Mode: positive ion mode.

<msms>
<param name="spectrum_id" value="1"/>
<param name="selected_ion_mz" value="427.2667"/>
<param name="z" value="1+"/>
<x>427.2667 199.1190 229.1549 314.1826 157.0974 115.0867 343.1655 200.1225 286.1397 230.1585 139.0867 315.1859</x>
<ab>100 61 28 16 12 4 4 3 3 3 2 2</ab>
<assignment>"C19H35N6O5+ precursor" "C8H15N4O2+" "C11H21N2O3+" "C13H24N5O4+" "C7H13N2O2+" "C5H11N2O+" "" "" "C12H20N3O5+" "" "" ""</assignment>
</msms>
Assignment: Likely formula C19H34N6O5 ([M+H]+, ion C19H35N6O5+). Likely class: Polypeptides. It comes off at 1.8 min.

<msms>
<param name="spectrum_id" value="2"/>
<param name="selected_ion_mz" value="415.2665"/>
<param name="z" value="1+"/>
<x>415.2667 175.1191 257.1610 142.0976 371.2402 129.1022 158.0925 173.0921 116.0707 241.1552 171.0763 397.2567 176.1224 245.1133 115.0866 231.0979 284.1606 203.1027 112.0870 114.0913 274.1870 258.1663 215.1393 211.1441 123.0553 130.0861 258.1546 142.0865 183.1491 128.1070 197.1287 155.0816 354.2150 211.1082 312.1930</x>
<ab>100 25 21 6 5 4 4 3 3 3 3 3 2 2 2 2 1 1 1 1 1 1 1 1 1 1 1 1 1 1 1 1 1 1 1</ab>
<assignment>"C18H35N6O5+ precursor" "C6H15N4O2+" "C11H21N4O3+" "C6H12N3O+" "C16H31N6O4+" "" "C6H12N3O2+" "C7H13N2O3+" "C5H10NO2+" "C12H21N2O3+" "C7H11N2O3+" "C18H33N6O4+" "" "C10H17N2O5+" "C5H11N2O+" "C9H15N2O5+" "C13H22N3O4+" "C8H15N2O4+" "C5H10N3+" "C6H12NO+" "C11H24N5O3+" "" "C10H19N2O3+" "C11H19N2O2+" "C6H7N2O+" "C6H12NO2+" "" "" "" "" "" "" "" "" ""</assignment>
</msms>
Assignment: Likely formula C18H34N6O5 ([M+H]+, ion C18H35N6O5+). It comes off at 1.2 min.

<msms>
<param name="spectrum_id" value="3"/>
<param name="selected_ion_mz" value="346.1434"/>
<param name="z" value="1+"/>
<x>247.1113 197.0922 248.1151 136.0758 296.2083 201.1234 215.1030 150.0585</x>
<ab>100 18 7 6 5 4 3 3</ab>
<assignment>"C10H19N2O3S+" "C9H13N2O3+" "" "C8H10NO+" "" "" "" ""</assignment>
</msms>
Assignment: Likely formula C14H23N3O5S ([M+H]+, ion C14H24N3O5S+). Likely class: Carboxylic acids and derivatives. It comes off at 1.8 min.
Possible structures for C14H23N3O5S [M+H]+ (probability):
- 0.10 CSCCC(NC(=O)C1CCCN1C(=O)CNC(C)=O)C(=O)O (in silico)
- 0.90 something else

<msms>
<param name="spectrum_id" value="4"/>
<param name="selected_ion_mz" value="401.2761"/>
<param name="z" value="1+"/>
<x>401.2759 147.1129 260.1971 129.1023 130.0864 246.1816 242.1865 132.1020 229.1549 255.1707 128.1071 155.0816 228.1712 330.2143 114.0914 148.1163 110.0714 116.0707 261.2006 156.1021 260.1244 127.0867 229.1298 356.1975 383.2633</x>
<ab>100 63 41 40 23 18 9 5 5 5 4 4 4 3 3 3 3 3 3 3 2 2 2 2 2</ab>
<assignment>"C19H37N4O5+ precursor" "C6H15N2O2+" "C12H26N3O3+" "" "C6H12NO2+" "C11H24N3O3+" "C12H24N3O2+" "C6H14NO2+" "C11H21N2O3+" "C13H23N2O3+" "C7H14NO+" "C7H11N2O2+" "C11H22N3O2+" "" "C6H12NO+" "" "C5H8N3+" "C5H10NO2+" "" "C8H14NO2+" "" "" "" "" ""</assignment>
</msms>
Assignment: Likely formula C19H36N4O5 ([M+H]+, ion C19H37N4O5+). It comes off at 1.8 min.

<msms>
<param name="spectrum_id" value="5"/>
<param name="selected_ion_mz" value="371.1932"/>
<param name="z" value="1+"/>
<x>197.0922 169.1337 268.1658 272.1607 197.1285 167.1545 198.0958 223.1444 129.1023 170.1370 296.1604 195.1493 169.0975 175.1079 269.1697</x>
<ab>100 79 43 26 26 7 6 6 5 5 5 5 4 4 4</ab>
<assignment>"C9H13N2O3+" "C9H17N2O+" "C13H22N3O3+" "C12H22N3O4+" "C10H17N2O2+" "C10H19N2+" "" "C12H19N2O2+" "" "" "C14H22N3O4+" "C11H19N2O+" "C8H13N2O2+" "" ""</assignment>
</msms>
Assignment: Ion formula C16H27N4O6+; adduct and structure open. It comes off at 1.4 min.

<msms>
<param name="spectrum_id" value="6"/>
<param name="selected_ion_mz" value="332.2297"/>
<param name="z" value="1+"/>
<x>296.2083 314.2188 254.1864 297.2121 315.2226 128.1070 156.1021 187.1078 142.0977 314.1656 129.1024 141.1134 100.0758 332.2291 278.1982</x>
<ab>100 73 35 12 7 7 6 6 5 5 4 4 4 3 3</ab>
<assignment>"C14H26N5O2+" "C14H28N5O3+" "C13H24N3O2+" "" "" "C7H14NO+" "C8H14NO2+" "C8H15N2O3+" "C6H12N3O+" "" "" "" "" "C14H30N5O4+ precursor" ""</assignment>
</msms>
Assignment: Ion formula C14H30N5O4+; adduct and structure open. This ion alone may not settle the call. It comes off at 1.3 min.

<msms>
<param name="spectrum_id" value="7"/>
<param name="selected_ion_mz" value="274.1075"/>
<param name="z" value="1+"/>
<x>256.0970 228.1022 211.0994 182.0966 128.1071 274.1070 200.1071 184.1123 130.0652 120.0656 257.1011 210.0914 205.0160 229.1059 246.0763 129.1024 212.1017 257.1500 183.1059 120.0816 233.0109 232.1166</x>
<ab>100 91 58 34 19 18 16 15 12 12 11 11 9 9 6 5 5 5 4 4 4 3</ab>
<assignment>"C15H14NO3+" "C14H14NO2+" "C14H13NO+•" "C13H12N+" "" "C15H16NO4+ precursor" "C13H14NO+" "C13H14N+" "C9H8N+" "" "" "C14H12NO+" "" "" "C13H12NO4+" "" "" "" "" "" "" ""</assignment>
</msms>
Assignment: Likely formula C15H15NO4 ([M+H]+, ion C15H16NO4+). It comes off at 1.9 min.

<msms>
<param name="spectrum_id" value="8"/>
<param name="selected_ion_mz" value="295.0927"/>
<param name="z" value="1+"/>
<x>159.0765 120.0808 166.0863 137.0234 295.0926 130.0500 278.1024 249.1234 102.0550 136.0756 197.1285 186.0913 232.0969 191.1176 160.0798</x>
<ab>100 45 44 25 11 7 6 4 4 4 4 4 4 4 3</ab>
<assignment>"C6H11N2O3+" "" "C9H12NO2+" "C7H5O3+" "C13H15N2O6+ precursor" "C5H8NO3+" "" "" "C4H8NO2+" "" "" "" "" "" ""</assignment>
</msms>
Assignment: Ion formula probably C13H15N2O6+. It comes off at 1.5 min.

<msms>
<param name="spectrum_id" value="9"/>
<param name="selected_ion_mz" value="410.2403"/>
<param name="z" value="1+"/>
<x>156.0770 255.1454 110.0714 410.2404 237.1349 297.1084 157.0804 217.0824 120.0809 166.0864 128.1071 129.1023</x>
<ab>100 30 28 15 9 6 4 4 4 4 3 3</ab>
<assignment>"C6H10N3O2+" "C11H19N4O3+" "C5H8N3+" "C19H32N5O5+ precursor" "C11H17N4O2+" "" "" "C8H13N2O5+" "" "" "" ""</assignment>
</msms>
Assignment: Likely formula C19H31N5O5 ([M+H]+, ion C19H32N5O5+). Likely class: Polypeptides. It comes off at 1.9 min.

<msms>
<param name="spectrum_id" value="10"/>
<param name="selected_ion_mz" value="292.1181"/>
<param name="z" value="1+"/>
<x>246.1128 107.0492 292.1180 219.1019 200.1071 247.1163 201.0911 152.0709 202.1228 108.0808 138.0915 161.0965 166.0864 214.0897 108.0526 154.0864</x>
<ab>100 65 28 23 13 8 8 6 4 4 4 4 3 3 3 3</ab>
<assignment>"C14H16NO3+" "C7H7O+" "C15H18NO5+ precursor" "C13H15O3+" "C13H14NO+" "" "C13H13O2+" "C8H10NO2+" "" "" "" "" "" "" "" ""</assignment>
</msms>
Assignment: Likely formula C15H17NO5 ([M+H]+, ion C15H18NO5+). It comes off at 2.0 min.

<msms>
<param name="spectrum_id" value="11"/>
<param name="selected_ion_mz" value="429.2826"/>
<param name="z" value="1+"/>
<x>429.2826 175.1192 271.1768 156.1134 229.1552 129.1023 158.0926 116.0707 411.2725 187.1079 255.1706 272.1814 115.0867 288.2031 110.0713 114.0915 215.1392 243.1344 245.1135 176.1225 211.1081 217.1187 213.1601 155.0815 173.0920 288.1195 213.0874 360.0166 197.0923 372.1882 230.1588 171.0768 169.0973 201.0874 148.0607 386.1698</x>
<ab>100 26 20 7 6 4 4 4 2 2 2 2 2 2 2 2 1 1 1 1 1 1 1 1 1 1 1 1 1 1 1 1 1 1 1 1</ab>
<assignment>"C19H37N6O5+ precursor" "C6H15N4O2+" "C12H23N4O3+" "C7H14N3O+" "C11H21N2O3+" "" "C6H12N3O2+" "C5H10NO2+" "C19H35N6O4+" "C8H15N2O3+" "C13H23N2O3+" "" "C5H11N2O+" "C12H26N5O3+" "C5H8N3+" "C6H12NO+" "C10H19N2O3+" "C11H19N2O4+" "C10H17N2O5+" "" "C10H15N2O3+" "C9H17N2O4+" "C11H21N2O2+" "C7H11N2O2+" "C7H13N2O3+" "" "C9H13N2O4+" "" "C9H13N2O3+" "" "" "" "" "" "" ""</assignment>
</msms>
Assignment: Likely formula C19H36N6O5 ([M+H]+, ion C19H37N6O5+). It comes off at 1.9 min.

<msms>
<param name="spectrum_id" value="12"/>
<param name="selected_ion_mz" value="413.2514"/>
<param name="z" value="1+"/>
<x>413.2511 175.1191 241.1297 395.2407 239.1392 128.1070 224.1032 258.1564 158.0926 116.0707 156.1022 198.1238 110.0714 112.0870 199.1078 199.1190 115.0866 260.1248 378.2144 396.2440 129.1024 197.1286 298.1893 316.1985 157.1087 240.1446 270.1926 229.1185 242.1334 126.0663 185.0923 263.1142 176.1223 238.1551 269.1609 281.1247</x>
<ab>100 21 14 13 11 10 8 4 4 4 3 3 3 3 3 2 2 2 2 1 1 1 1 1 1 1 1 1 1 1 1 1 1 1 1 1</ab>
<assignment>"C18H33N6O5+ precursor" "C6H15N4O2+" "C10H17N4O3+" "C18H31N6O4+" "C12H19N2O3+" "C7H14NO+" "C10H14N3O3+" "C10H20N5O3+" "C6H12N3O2+" "C5H10NO2+" "C8H14NO2+" "C9H16N3O2+" "C5H8N3+" "C5H10N3+" "C9H15N2O3+" "C8H15N4O2+" "C5H11N2O+" "C10H18N3O5+" "C18H28N5O4+" "" "" "C10H17N2O2+" "" "C13H26N5O4+" "C6H13N4O+" "" "C12H24N5O2+" "C10H17N2O4+" "" "C5H8N3O+" "C8H13N2O3+" "" "" "" "" ""</assignment>
</msms>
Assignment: Likely formula C18H32N6O5 ([M+H]+, ion C18H33N6O5+). It comes off at 1.7 min.

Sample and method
Species: Variovorax sp. GV035
MS platform: Q Exactive
Medium: R2A
Method: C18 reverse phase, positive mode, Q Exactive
Strain: Variovorax sp. GV035
Material: culture supernatant
Extract: methanol-water (1:1)
Project: Populus trees 153 microbial isolates
MassIVE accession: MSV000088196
